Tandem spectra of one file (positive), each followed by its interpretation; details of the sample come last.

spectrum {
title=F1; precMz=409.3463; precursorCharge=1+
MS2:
103.056,0.07 107.085,0.35(C8H11+) 109.101,0.30(C8H13+)
117.070,0.08(C9H9+) 121.064,1.00(C8H9O+) 123.117,0.30(C9H15+)
133.065,0.09(C9H9O+) 135.118,0.11 147.075,0.11
351.177,0.06
}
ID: Ion formula probably C29H45O+. Elutes at 18.0 min.

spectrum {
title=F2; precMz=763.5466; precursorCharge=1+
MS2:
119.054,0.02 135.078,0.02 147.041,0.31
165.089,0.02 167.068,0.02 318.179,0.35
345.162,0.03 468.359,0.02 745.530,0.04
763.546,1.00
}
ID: No confident match or formula. Elutes at 17.7 min.

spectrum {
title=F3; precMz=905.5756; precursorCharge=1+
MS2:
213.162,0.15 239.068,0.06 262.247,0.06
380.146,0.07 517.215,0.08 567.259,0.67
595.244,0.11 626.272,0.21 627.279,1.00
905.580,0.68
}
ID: No confident match or formula. Elutes at 18.2 min.

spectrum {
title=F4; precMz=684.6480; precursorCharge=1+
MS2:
101.024,0.18(C4H5O3+) 121.099,0.14 236.149,0.12(C10H22NO5+)
252.266,0.11(C17H34N+) 264.267,0.58(C18H34N+) 265.251,0.21(C18H33O+)
282.277,1.00(C18H36NO+) 300.289,0.18(C18H38NO2+) 648.636,0.19
666.632,0.14
}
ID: C42H86NO5+; most likely C42H85NO5 as [M+H]+. No structure assigned. Elutes at 18.0 min.

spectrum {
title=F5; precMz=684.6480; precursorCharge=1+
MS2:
177.161,0.09 264.266,0.72(C18H34N+) 265.251,0.30(C18H33O+)
282.280,1.00(C18H36NO+) 300.290,0.70(C18H38NO2+) 341.015,0.10
384.378,0.12 446.344,0.18 474.372,0.11
648.623,0.15(C42H82NO3+ (2 H2O lost))
}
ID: C42H86NO5+; most likely C42H85NO5 as [M+H]+. No structure assigned. Elutes at 17.9 min.

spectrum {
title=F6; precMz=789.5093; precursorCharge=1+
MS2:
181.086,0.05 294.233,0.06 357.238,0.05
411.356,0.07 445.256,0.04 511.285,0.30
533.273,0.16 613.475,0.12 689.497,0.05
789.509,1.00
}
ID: No confident match or formula. Elutes at 18.1 min.

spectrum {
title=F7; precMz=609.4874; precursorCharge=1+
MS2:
111.043,0.14(C6H7O2+) 135.116,0.04(C10H15+) 145.101,0.03
149.096,0.03 163.111,0.08(C11H15O+) 165.091,1.00(C10H13O2+)
177.090,0.03 181.121,0.15(C11H17O2+) 203.105,0.09(C13H15O2+)
217.122,0.04(C14H17O2+)
}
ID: Composition C40H65O4+; not identified further. Elutes at 18.3 min.

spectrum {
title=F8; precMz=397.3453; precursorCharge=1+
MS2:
109.063,0.10(C7H9O+) 109.101,0.12(C8H13+) 121.064,1.00(C8H9O+)
121.101,0.03 135.078,0.10 135.114,0.04
147.080,0.19(C10H11O+) 161.094,0.08 173.096,0.04(C12H13O+)
264.092,0.05
}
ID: Composition C28H45O+; not identified further. Elutes at 17.9 min.
Chance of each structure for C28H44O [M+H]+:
- CCC(CCC(C)C1CCC2C1CCC1C2CCC2=CC(=O)C=CC21C)C(C)C, p=9%
- CC(C)C(C)CCC(C)C1CCC2C3CCC4=CC(=O)C=CC4(C)C3CCC12C (in silico), p=9%
- something else, p=82%

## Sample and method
Organism: Oldenlandia diffusa
Mass spectrometer: 6545 Q-TOF LC/MS
Preparation in this study: 50% ethanol extract; LC-Q-TOF (Agilent 6545), positive ion mode, data-dependent acquisition.
Study design: Herbal medicine extract of Oldenlandia diffusa (BHSSC) was prepared with 50% ethanol and profiled by LC-Q-TOF in positive ion mode. Five replicate data-dependent acquisition runs are provided with no comparison groups.
Material: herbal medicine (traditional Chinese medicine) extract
Extract: 50% ethanol
Project: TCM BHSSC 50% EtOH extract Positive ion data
